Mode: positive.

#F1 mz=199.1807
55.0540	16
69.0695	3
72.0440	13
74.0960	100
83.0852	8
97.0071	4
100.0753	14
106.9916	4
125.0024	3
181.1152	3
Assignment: Ion C11H23N2O+, likely [M+H]+ of C11H22N2O; structure open. Class: Organic carbonic acids and derivatives. It comes off at 2.5 min.
Structure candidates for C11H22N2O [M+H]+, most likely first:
3-cyclohexyl-1,1-diethylurea, CCN(CC)C(=O)NC1CCCCC1 (20%)
other (80%)
Peak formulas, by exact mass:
55.0540 C4H7+
72.0440 C3H6NO+
74.0960 C4H12N+
83.0852 C6H11+
100.0753 C5H10NO+ loss of C6H13N

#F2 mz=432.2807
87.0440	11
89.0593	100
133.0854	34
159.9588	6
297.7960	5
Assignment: Composition C18H42NO10+; not identified further. It comes off at 3.6 min.
Peak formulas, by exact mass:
87.0440 C4H7O2+
89.0593 C4H9O2+
133.0854 C6H13O3+

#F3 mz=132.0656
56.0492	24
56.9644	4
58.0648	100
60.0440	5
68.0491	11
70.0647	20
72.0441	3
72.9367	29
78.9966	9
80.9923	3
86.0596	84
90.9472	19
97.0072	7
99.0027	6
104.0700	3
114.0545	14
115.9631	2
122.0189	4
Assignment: Ion C5H10NO3+, likely [M+H]+ of C5H9NO3; structure open. It comes off at 4.2 min.
Peak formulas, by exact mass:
56.0492 C3H6N+ loss of C2H4O3
58.0648 C3H8N+ loss of C2H2O3
60.0440 C2H6NO+ loss of C3H4O2
68.0491 C4H6N+ loss of CH2O2 + H2O
70.0647 C4H8N+ loss of CH2O3
86.0596 C4H8NO+ loss of CH2O2
114.0545 C5H8NO2+ loss of H2O

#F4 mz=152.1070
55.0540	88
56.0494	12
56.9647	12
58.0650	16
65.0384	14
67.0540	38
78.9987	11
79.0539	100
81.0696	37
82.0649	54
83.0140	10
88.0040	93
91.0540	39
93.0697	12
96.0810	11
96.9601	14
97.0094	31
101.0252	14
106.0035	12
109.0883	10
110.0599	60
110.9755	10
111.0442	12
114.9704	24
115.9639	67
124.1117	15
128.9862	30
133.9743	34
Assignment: Composition C9H14NO+; not identified further. It comes off at 4.3 min.
Peak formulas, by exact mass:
55.0540 C4H7+ loss of C5H7NO
56.0494 C3H6N+ loss of C6H8O
58.0650 C3H8N+ loss of C6H6O
65.0384 C5H5+ loss of C4H9NO
67.0540 C5H7+ loss of C4H7NO
79.0539 C6H7+ loss of C3H7NO
81.0696 C6H9+ loss of C3H5NO
82.0649 C5H8N+ loss of C4H6O
91.0540 C7H7+ loss of C2H7NO
93.0697 C7H9+ loss of C2H5NO
96.0810 C6H10N+ loss of C3H4O
110.0599 C6H8NO+ loss of C3H6
124.1117 C8H14N+ loss of CO

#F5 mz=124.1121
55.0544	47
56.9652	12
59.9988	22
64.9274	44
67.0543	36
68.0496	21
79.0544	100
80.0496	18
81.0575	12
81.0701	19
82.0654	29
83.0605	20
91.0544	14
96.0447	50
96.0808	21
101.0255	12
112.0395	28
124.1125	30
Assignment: Ion C8H14N+, likely [M+H]+ of C8H13N; structure open. It comes off at 4.3 min.
Structure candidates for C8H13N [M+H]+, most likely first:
8-azatricyclo[4.3.0.01,4]nonane, C1CC23CNCC2CC13 (7%)
4-azatricyclo[5.2.0.01,4]nonane, C1CN2CCC23CCC13 (5%)
1-ethyl-2,5-dimethylpyrrole, CCn1c(C)ccc1C (4%)
CC1CCN2C=CCC12 (in silico) (3%)
other (81%)
Peak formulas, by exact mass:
55.0544 C4H7+ loss of C4H7N
67.0543 C5H7+ loss of C3H7N
68.0496 C4H6N+ loss of C4H8
79.0544 C6H7+ loss of C2H7N
80.0496 C5H6N+ loss of C3H8
81.0701 C6H9+ loss of C2H5N
82.0654 C5H8N+ loss of C3H6
96.0808 C6H10N+ loss of C2H4
124.1125 precursor

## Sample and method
Run details: method: Orbitrap ID-X, LC-MS/MS; run type: blank
Dataset: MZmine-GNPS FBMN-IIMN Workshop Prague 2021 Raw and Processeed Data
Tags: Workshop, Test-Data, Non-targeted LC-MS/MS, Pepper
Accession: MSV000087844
